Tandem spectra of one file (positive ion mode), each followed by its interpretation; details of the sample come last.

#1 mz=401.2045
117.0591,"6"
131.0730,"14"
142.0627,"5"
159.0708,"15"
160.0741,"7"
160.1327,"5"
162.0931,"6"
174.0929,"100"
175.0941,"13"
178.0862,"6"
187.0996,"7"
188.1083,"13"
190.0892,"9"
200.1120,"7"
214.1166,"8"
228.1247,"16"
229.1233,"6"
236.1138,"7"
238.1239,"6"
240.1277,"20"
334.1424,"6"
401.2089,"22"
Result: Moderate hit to Reserpic acid, COc1ccc2c3c([nH]c2c1)C1CC2C(CC(O)C(OC)C2C(=O)O)CN1CC3; C22H28N2O5 as [M+H]+. The formula is firmer than the structure. Compound class: Alkaloids and derivatives > Corynanthean-type alkaloids. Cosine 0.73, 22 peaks. tR 3.5 min.
Assigned peaks: 401.2089: precursor; 334.1424: C21H20NO3+ loss of CH9NO2; 238.1239: C16H16NO+ loss of C6H13NO4; 228.1247: C11H18NO4+ loss of C11H11NO; 188.1083: C12H14NO+; 178.0862: C10H12NO2+; 174.0929: C11H12NO+; 162.0931: C10H12NO+

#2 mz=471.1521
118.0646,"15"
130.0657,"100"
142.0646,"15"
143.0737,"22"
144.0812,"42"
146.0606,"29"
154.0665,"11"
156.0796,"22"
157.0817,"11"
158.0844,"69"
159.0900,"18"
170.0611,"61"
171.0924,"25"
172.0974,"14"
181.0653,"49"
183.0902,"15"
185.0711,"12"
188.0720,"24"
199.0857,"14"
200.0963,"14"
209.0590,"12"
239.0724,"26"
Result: [M+H]+ of 3-(1H-indol-3-yl)-2-[[2-(4-methyl-6-oxobenzo[c]chromen-3-yl)oxyacetyl]amino]propanoic acid (C27H22N2O6); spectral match. Cc1c(OCC(=O)NC(Cc2c[nH]c3ccccc23)C(=O)O)ccc2c1oc(=O)c1ccccc12 Stereochemistry is not determined. Class: Organic acids and derivatives / Carboxylic acids and derivatives. tR 5.2 min.
Assigned peaks: 239.0724: C15H11O3+ from *COc1ccc2c(oc(=O)c3ccccc32)c1C; 209.0590: C14H9O2+ from *c1ccc2c(oc(=O)c3ccccc32)c1C; 199.0857: C12H11N2O+; 188.0720: C11H10NO2+ from *C(Cc1c[nH]c2ccccc12)C(=O)O; 185.0711: C11H9N2O+; 181.0653: C13H9O+; 171.0924: C11H11N2+; 170.0611: C11H8NO+; 156.0796: C11H10N+; 154.0665: C11H8N+; 146.0606: C9H8NO+; 144.0812: C10H10N+; 142.0646: C10H8N+; 130.0657: C9H8N+ indolylmethyl (quinolinium); 118.0646: C8H8N+ from *c1c[nH]c2ccccc12

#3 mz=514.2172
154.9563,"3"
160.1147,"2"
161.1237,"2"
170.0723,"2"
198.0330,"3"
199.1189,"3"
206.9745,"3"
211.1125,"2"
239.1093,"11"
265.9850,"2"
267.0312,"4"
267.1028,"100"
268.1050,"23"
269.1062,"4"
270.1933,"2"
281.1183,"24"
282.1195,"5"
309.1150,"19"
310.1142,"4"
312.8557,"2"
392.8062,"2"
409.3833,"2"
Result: The ion is C31H32NO6+. Likely class: Coumarins and derivatives. tR 5.8 min.
Assigned peaks: 309.1150: C19H17O4+; 281.1183: C18H17O3+; 267.1028: C17H15O3+; 239.1093: C16H15O2+

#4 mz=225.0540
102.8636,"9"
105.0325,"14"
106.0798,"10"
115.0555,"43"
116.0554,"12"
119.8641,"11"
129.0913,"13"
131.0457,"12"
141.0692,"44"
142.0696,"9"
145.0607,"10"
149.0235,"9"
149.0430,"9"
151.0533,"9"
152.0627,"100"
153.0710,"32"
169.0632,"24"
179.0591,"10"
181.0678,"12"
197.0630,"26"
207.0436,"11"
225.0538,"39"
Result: The ion is C14H9O3+. tR 6.1 min.
Assigned peaks: 225.0538: precursor; 153.0710: C12H9+ loss of C2O3; 151.0533: C12H7+ loss of C2H2O3; 149.0235: C8H5O3+ loss of C6H4; 141.0692: C11H9+ loss of C3O3; 105.0325: C7H5O+ loss of C7H4O2
Candidates for C14H8O3 [M+H]+, with the chance of each: benzo[d][2]benzoxepine-5,7-dione, O=c1oc(=O)c2ccccc2c2ccccc12, p=14%; something else, p=86%

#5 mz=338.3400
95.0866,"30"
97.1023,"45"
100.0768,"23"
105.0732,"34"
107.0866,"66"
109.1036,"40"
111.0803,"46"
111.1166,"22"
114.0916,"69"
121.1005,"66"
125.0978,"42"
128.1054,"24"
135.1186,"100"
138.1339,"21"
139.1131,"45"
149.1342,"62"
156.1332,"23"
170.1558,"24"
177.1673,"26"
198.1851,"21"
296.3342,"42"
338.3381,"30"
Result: Likely formula C22H43NO ([M+H]+, ion C22H44NO+). Likely class: Fatty Acyls. tR 8.3 min.
Assigned peaks: 296.3342: C20H42N+ loss of C2H2O; 198.1851: C12H24NO+ loss of C10H20; 170.1558: C10H20NO+ loss of C12H24; 149.1342: C11H17+ loss of C11H27NO; 139.1131: C9H15O+ loss of C13H29N; 135.1186: C10H15+; 125.0978: C8H13O+; 121.1005: C9H13+; 114.0916: C6H12NO+; 111.1166: C8H15+; 111.0803: C7H11O+; 107.0866: C8H11+; 100.0768: C5H10NO+; 97.1023: C7H13+; 95.0866: C7H11+

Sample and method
Acquired on: maXis
This injection: method: Bruker maXis qTOF, positive ESI, C18 reversed phase LC-MS/MS; run type: standard
Project: NIH Natural Products Library
